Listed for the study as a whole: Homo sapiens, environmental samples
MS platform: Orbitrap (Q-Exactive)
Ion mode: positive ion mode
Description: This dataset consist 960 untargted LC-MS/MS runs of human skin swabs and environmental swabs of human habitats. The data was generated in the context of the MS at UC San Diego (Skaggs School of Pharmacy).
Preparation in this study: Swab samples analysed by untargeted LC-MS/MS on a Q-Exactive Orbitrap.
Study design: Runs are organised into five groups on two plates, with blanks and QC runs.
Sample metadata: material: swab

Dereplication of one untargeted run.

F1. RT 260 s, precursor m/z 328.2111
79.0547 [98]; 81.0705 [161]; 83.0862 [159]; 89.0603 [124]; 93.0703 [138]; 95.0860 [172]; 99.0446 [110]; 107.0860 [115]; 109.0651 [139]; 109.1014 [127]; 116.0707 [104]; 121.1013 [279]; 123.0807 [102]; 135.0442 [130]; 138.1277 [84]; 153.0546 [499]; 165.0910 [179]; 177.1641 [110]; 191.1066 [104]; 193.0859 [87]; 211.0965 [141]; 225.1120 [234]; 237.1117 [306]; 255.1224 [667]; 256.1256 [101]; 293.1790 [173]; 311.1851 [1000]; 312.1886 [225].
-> C17H30NO5+; most likely C17H26O5 as [M+NH4]+. No structure assigned.
Peak formulas, by exact mass: m/z 311.1851 C17H27O5+ | m/z 255.1224 C13H19O5+ | m/z 225.1120 C12H17O4+ | m/z 211.0965 C11H15O4+ | m/z 177.1641 C13H21+ | m/z 165.0910 C10H13O2+ | m/z 153.0546 C8H9O3+ | m/z 135.0442 C8H7O2+ | m/z 123.0807 C8H11O+ | m/z 121.1013 C9H13+ | m/z 109.1014 C8H13+ | m/z 109.0651 C7H9O+ | m/z 107.0860 C8H11+ | m/z 99.0446 C5H7O2+ | m/z 95.0860 C7H11+ | m/z 93.0703 C7H9+ | m/z 83.0862 C6H11+ | m/z 81.0705 C6H9+ | m/z 79.0547 C6H7+

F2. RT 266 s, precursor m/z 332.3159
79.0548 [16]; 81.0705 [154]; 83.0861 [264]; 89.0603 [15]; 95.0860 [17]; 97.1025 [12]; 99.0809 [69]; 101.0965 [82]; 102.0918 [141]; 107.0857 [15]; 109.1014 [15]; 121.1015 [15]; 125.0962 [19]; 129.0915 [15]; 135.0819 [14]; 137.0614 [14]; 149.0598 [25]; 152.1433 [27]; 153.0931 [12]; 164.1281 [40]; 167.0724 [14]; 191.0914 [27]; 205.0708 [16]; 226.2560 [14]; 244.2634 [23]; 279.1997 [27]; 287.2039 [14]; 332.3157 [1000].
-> Ion formula C19H42NO3+; adduct and structure open.
Peak formulas, by exact mass: m/z 332.3157 precursor | m/z 244.2634 C15H34NO+ | m/z 164.1281 C7H18NO3+ | m/z 152.1433 C10H18N+ | m/z 129.0915 C7H13O2+ | m/z 125.0962 C8H13O+ | m/z 121.1015 C9H13+ | m/z 109.1014 C8H13+ | m/z 107.0857 C8H11+ | m/z 102.0918 C5H12NO+ | m/z 101.0965 C6H13O+ | m/z 99.0809 C6H11O+ | m/z 95.0860 C7H11+ | m/z 83.0861 C6H11+ | m/z 81.0705 C6H9+ | m/z 79.0548 C6H7+

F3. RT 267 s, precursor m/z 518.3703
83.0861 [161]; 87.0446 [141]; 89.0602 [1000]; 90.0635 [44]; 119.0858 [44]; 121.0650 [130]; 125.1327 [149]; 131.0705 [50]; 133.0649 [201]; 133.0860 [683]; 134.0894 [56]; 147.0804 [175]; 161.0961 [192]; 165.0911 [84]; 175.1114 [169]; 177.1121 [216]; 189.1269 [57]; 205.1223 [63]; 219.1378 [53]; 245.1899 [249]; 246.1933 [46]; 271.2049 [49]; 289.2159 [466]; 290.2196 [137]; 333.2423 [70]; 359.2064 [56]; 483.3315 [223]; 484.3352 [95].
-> C27H52NO8+; most likely C27H48O8 as [M+NH4]+. No structure assigned.
Peak formulas, by exact mass: m/z 483.3315 C27H47O7+ | m/z 359.2064 C18H31O7+ | m/z 271.2049 C19H27O+ | m/z 245.1899 C17H25O+ | m/z 219.1378 C14H19O2+ | m/z 205.1223 C13H17O2+ | m/z 189.1269 C13H17O+ | m/z 175.1114 C12H15O+ | m/z 165.0911 C10H13O2+ | m/z 161.0961 C11H13O+ | m/z 147.0804 C10H11O+ | m/z 133.0649 C9H9O+ | m/z 131.0705 C6H11O3+ | m/z 125.1327 C9H17+ | m/z 121.0650 C8H9O+ | m/z 119.0858 C9H11+ | m/z 87.0446 C4H7O2+ | m/z 83.0861 C6H11+
